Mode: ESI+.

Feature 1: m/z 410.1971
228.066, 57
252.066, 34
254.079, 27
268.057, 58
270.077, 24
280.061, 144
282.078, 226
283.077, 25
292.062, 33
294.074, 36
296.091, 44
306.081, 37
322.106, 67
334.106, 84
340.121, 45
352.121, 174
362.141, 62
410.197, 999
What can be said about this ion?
Ion C24H28NO5+, likely [M+H]+ of C24H27NO5; structure open. Class: Quinolines and derivatives. Confidence 0.95. Retention time: 216 s.
Fragment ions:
- m/z 410.197 C24H28NO5+ precursor
- m/z 362.141 C22H20NO4+ (loss of C2H8O)
- m/z 352.121 C20H18NO5+ (loss of C4H10)
- m/z 340.121 C19H18NO5+ (loss of C5H10)
- m/z 322.106 C19H16NO4+ (loss of C5H12O)
- m/z 296.091 C17H14NO4+
- m/z 294.074 C17H12NO4+
- m/z 282.078 C16H12NO4+
- m/z 280.061 C16H10NO4+
- m/z 270.077 C15H12NO4+
- m/z 254.079 C15H12NO3+
- m/z 252.066 C15H10NO3+
- m/z 228.066 C13H10NO3+
Chance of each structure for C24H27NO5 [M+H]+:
- CC(C)=CCc1c2c(c(O)c3c(=O)c4cccc(O)c4n(C)c13)CC(C(C)(C)O)O2 26%
- something else 74%

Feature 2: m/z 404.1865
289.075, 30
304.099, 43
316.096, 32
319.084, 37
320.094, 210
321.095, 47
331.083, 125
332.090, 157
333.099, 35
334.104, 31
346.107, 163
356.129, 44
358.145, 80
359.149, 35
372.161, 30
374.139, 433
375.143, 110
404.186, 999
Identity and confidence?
The ion is C25H26NO4+. Confidence 0.95. Retention time: 237 s.
Fragment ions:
- m/z 404.186 C25H26NO4+ precursor
- m/z 374.139 C23H20NO4+ (loss of C2H6)
- m/z 372.161 C24H22NO3+ (loss of CH4O)
- m/z 358.145 C23H20NO3+ (loss of C2H6O)
- m/z 356.129 C23H18NO3+ (loss of C2H8O)
- m/z 346.107 C21H16NO4+ (loss of C4H10)
- m/z 334.104 C20H16NO4+ (loss of C5H10)
- m/z 332.090 C20H14NO4+ (loss of C5H12)
- m/z 320.094 C19H14NO4+ (loss of C6H12)
- m/z 316.096 C20H14NO3+ (loss of C5H12O)
- m/z 304.099 C19H14NO3+
Chance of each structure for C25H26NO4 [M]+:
- COc1ccc2c(CC=C(C)C)c3[n+](cc2c1OC)CCc1cc2c(cc1-3)OCO2 18%
- something else 82%

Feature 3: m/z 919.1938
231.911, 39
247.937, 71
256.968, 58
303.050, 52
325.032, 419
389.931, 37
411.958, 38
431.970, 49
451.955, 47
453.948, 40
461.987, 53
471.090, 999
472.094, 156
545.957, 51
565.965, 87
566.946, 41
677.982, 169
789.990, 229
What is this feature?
The ion is C42H40NaO22+. Confidence 1.00. Retention time: 137 s.

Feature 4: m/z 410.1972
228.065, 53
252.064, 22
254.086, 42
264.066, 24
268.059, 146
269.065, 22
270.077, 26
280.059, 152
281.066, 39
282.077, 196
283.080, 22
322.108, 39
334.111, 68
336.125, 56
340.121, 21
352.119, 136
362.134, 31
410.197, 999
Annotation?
Ion C24H28NO5+, likely [M+H]+ of C24H27NO5; structure open. Class: Quinolines and derivatives. Confidence 0.95. Retention time: 215 s.
Fragment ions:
- m/z 410.197 C24H28NO5+ precursor
- m/z 352.119 C20H18NO5+ (loss of C4H10)
- m/z 340.121 C19H18NO5+ (loss of C5H10)
- m/z 336.125 C20H18NO4+ (loss of C4H10O)
- m/z 322.108 C19H16NO4+ (loss of C5H12O)
- m/z 282.077 C16H12NO4+
- m/z 280.059 C16H10NO4+
- m/z 270.077 C15H12NO4+
- m/z 268.059 C15H10NO4+
- m/z 264.066 C16H10NO3+
- m/z 252.064 C15H10NO3+
- m/z 228.065 C13H10NO3+
Chance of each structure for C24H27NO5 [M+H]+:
- CC(C)=CCc1c2c(c(O)c3c(=O)c4cccc(O)c4n(C)c13)CC(C(C)(C)O)O2 26%
- something else 74%

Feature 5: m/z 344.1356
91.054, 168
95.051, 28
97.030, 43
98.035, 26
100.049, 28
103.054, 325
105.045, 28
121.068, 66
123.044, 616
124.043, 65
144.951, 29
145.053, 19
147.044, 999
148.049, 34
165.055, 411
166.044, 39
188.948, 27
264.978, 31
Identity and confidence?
Ion C15H22NO8+, likely [M+NH4]+ of C15H18O8; structure open. Confidence 0.92. Retention time: 105 s.
Fragment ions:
- m/z 165.055 C9H9O3+
- m/z 147.044 C9H7O2+
- m/z 123.044 C7H7O2+
- m/z 103.054 C8H7+
- m/z 97.030 C5H5O2+
- m/z 91.054 C7H7+
Chance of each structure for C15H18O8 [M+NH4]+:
- O=C(O)C=Cc1ccccc1OC1OC(CO)C(O)C(O)C1O 29%
- O=C(C=Cc1ccccc1O)OC1OC(CO)C(O)C(O)C1O 3%
- something else 68%

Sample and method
Acquired on: Maxis II HD Bruker q-TOF
Run details: run type: standard; material: 8-[(2E)-3,7-dimethylocta-2,6-dienyl]-7-hydroxychromen-2-one
Title: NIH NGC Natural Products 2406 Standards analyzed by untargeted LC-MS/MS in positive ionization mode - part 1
